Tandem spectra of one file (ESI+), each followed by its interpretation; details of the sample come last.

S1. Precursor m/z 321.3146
over 50% at m/z 321.3143 [C22H41O+ precursor].
10 to 50% at m/z 303.3033 [C22H39+ (loss of H2O)], 135.1166 [C10H15+ (loss of C12H26O)], 83.0848 [C6H11+].
up to 10% at m/z 304.3239, 303.9085, 191.2101, 177.1578, 163.1458, 159.9654, 149.1164, 135.0992, 123.1155 [C9H15+ (loss of C13H26O)], 121.0975, 111.1114, 109.0886, 99.0778, 97.1010 [C7H13+], 95.0843 [C7H11+], 93.0698 [C7H9+], 86.0725, 81.0669.
Composition C22H41O+; not identified further. May be an in-source fragment. Retention time: 696 s.

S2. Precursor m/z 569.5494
over 50% at m/z 285.2760 [C18H37O2+], 267.2656 [C18H35O+].
10 to 50% at m/z 268.2678, 99.1153 [C7H15+], 97.0986, 85.1010 [C6H13+].
up to 10% at m/z 567.4843, 567.4402, 516.3471, 487.1612, 407.3466, 386.8676, 380.2422, 331.9660, 286.2822, 268.2953, 188.1020, 157.1030, 137.1341, 111.0491, 96.0893, 83.0830.
Composition C36H73O4+; not identified further. Retention time: 675 s.

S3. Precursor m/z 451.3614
over 50% at m/z 451.3604 [C24H51O7+ precursor].
10 to 50% at m/z 437.3446 [C23H49O7+ (loss of CH2)], 283.1725 [C12H27O7+ (loss of C12H24)], 177.1107, 133.0845, 99.1147, 89.0585.
up to 10% at m/z 373.2065, 301.2679, 257.2439, 239.1488, 221.1387, 213.2167, 195.1217 [C8H19O5+], 178.1146, 169.1952, 151.0957 [C6H15O4+], 127.1472 [C9H19+], 113.1317 [C8H17+], 97.1015, 90.0599, 85.0985.
Ion C24H51O7+, likely [M+H]+ of C24H50O7; structure open. Class: Organooxygen compounds. Retention time: 520 s.
Chance of each structure for C24H50O7 [M+H]+: Hexaethylene glycol monododecyl ether, CCCCCCCCCCCCOCCOCCOCCOCCOCCOCCO, p=0.46; none of these, p=0.54

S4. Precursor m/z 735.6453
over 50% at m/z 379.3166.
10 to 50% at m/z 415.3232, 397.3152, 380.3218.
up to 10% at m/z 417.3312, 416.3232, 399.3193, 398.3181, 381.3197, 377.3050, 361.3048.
Composition C44H88NaO6+; not identified further. Another ion of the same compound would help confirm this. Retention time: 629 s.

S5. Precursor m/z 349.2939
over 50% at m/z 195.1211 [C8H19O5+ (loss of C11H22)].
10 to 50% at m/z 349.2935 [C19H41O5+ precursor], 133.0842, 89.0579.
up to 10% at m/z 196.1251, 177.1106, 155.1776, 151.0938, 107.0700, 85.0995.
Ion C19H41O5+, likely [M+H]+ of C19H40O5; structure open. Class: Organooxygen compounds. Retention time: 509 s.
Chance of each structure for C19H40O5 [M+H]+: 2-[2-[2-(2-undecoxyethoxy)ethoxy]ethoxy]ethanol, CCCCCCCCCCCOCCOCCOCCOCCO, p=0.07; 2-[2-[2-(2-undecan-2-yloxyethoxy)ethoxy]ethoxy]ethanol, CCCCCCCCCC(C)OCCOCCOCCOCCO, p=0.06; none of these, p=0.87

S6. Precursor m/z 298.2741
over 50% at m/z 257.2460 [C16H33O2+ (loss of C2H3N)].
10 to 50% at m/z 275.2616, 258.2501, 239.2362 [C16H31O+ (loss of C2H5NO)].
up to 10% at m/z 296.2930, 277.2567, 276.2581, 254.2826, 240.2433, 237.2311, 212.1339, 192.1051, 151.1508, 141.1679, 125.1230, 113.1278, 103.0748 [C5H11O2+ (loss of C13H25N)], 97.0995 [C7H13+], 89.0584, 85.0936, 83.0846, 81.0680.
Composition C18H36NO2+; not identified further. Retention time: 624 s.

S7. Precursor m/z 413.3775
over 50% at m/z 413.3746 [C29H49O+ precursor], 395.3653 [C29H47+ (loss of H2O)].
10 to 50% at m/z 396.3680, 173.1318 [C13H17+].
up to 10% at m/z 411.3763, 353.3204, 287.2601, 269.2298, 262.2527, 261.2551 [C19H33+ (loss of C10H16O)], 227.1760, 213.1571, 177.1250, 165.1287, 163.1469 [C12H19+], 161.1340, 159.1148 [C12H15+], 151.1115 [C10H15O+], 149.1296, 147.1146, 135.1164 [C10H15+], 133.1023.
Composition C29H49O+; not identified further. Retention time: 758 s.

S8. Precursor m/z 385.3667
over 50% at m/z 367.3597, 349.3445 [C24H45O+ (loss of 2 H2O)].
10 to 50% at m/z 368.3595, 350.3457, 331.3330 [C24H43+ (loss of 3 H2O)], 255.2316, 241.2138 [C15H29O2+ (loss of C9H20O)], 223.2030, 213.1848, 209.1879 [C14H25O+ (loss of C10H24O2)], 199.1687 [C12H23O2+ (loss of C12H26O)], 185.1518 [C11H21O2+], 167.1408, 153.1264 [C10H17O+], 141.1614, 121.0990, 97.0998 [C7H13+], 85.0996 [C6H13+], 83.0838.
up to 10% at m/z 283.2617 [C18H35O2+ (loss of C6H14O)], 265.2517, 177.1622 [C13H21+].
Ion C24H49O3+, likely [M+H]+ of C24H48O3; structure open. Class: Fatty Acyls. Retention time: 675 s.

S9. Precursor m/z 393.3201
over 50% at m/z 239.1474 [C10H23O6+ (loss of C11H22)].
10 to 50% at m/z 393.3203 [C21H45O6+ precursor], 240.1508, 177.1112, 133.0851, 89.0587.
up to 10% at m/z 221.1349, 195.1220 [C8H19O5+ (loss of C13H26O)], 155.1765, 151.0955 [C6H15O4+], 134.0885, 85.0989.
Ion C21H45O6+, likely [M+H]+ of C21H44O6; structure open. Class: Organooxygen compounds. Retention time: 510 s.
Chance of each structure for C21H44O6 [M+H]+: 2-[2-[2-[2-(2-undecoxyethoxy)ethoxy]ethoxy]ethoxy]ethanol, CCCCCCCCCCCOCCOCCOCCOCCOCCO, p=0.18; CCCCCCCCCC(C)OCCOCCOCCOCCOCCO, p=0.12; none of these, p=0.70

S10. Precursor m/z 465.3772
over 50% at m/z 465.3770 [C25H53O7+ precursor].
10 to 50% at m/z 283.1744 [C12H27O7+ (loss of C13H26)], 177.1102, 133.0843, 89.0587.
up to 10% at m/z 463.3614, 463.3084, 421.3448, 315.2870 [C19H39O3+ (loss of C6H14O4)], 284.1746, 271.2602 [C17H35O2+ (loss of C8H18O5)], 265.1611, 239.1467 [C10H23O6+], 221.1405, 195.1229, 188.0974, 183.2110, 178.1162, 127.1464 [C9H19+], 113.1293, 99.1142, 85.1008 [C6H13+].
Ion C25H53O7+, likely [M+H]+ of C25H52O7; structure open. Retention time: 532 s.
Chance of each structure for C25H52O7 [M+H]+: CCCCCCCCCCCCCOCCOCCOCCOCCOCCOCCO, p=0.34; CC(C)CCCCCCCCCCOCCOCCOCCOCCOCCOCCO, p=0.13; none of these, p=0.53

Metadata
Organism listed for the study: Sediment community
Instrument: maXis
Study design: Standards and controls accompanying a study of the metabolome of Belizean sediment. The runs include pure compound standards, a resin blank and sediment extracts made with different solvents.
This injection: extract: methanol; material: sediment extract; method: maXis
Study: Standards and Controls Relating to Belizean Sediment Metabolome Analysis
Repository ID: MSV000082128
